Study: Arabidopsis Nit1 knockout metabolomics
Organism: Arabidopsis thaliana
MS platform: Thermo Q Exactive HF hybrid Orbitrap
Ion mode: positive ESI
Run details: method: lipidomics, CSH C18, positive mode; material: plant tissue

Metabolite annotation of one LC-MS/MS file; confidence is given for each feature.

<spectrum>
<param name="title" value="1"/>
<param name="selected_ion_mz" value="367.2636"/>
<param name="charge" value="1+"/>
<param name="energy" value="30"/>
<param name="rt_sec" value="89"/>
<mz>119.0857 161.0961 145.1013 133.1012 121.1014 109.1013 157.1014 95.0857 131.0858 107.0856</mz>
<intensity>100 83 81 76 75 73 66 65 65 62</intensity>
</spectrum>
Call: Composition C25H35O2+; not identified further. Class: Prenol lipids. Estimated probability 0.99.
Peak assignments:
- 161.0961 = C11H13O+
- 157.1014 = C12H13+
- 145.1013 = C11H13+
- 133.1012 = C10H13+
- 131.0858 = C10H11+
- 121.1014 = C9H13+
- 119.0857 = C9H11+
- 109.1013 = C8H13+
- 107.0856 = C8H11+
- 95.0857 = C7H11+
Candidates, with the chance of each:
- CC(C=O)=CC=CC=C(C)C=CC=C(C)C=CC1C(C)=CC(O)CC1(C)C as [M+H]+ 0.19
- CC(C=O)=CC=CC=C(C)C=CC=C(C)C=CC1(O)C(C)(C)CCCC1(C)O as [M+H-H2O]+ 0.08
- something else 0.73

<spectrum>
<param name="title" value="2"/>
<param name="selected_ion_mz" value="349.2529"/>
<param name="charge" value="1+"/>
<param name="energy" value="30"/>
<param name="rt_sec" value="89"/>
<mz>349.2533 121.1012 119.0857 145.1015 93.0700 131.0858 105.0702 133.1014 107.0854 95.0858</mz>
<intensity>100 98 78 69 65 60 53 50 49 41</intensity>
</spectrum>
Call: Not annotated.

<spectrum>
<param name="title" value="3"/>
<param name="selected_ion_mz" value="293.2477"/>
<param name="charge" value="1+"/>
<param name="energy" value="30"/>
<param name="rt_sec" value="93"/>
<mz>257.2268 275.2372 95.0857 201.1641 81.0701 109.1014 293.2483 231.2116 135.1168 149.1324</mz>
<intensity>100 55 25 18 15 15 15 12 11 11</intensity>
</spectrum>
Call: Ion C19H33O2+, likely [M+H]+ of C19H32O2; structure open. Estimated probability 0.86.
Peak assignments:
- 293.2483 = C19H33O2+ precursor
- 275.2372 = C19H31O+
- 257.2268 = C19H29+
- 231.2116 = C17H27+
- 149.1324 = C11H17+
- 135.1168 = C10H15+
- 109.1014 = C8H13+
- 95.0857 = C7H11+
- 81.0701 = C6H9+

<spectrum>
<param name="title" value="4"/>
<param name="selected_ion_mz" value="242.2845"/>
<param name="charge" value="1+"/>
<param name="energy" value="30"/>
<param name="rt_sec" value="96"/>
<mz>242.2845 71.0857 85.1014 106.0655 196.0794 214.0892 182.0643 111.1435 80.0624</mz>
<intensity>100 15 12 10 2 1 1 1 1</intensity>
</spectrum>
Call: Composition C16H36N+; not identified further. Class: Organonitrogen compounds. Estimated probability 1.00.
Peak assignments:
- 242.2845 = C16H36N+ precursor
- 85.1014 = C6H13+
- 71.0857 = C5H11+

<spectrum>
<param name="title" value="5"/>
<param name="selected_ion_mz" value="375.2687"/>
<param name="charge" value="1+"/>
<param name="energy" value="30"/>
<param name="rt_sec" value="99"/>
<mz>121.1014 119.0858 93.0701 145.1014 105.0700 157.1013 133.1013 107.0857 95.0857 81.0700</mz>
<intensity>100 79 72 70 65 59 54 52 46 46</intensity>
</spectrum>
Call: Ion formula probably C27H35O+. Estimated probability 0.74.
Peak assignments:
- 157.1013 = C12H13+
- 145.1014 = C11H13+
- 133.1013 = C10H13+
- 121.1014 = C9H13+
- 119.0858 = C9H11+
- 107.0857 = C8H11+
- 105.0700 = C8H9+
- 95.0857 = C7H11+
- 93.0701 = C7H9+
- 81.0700 = C6H9+
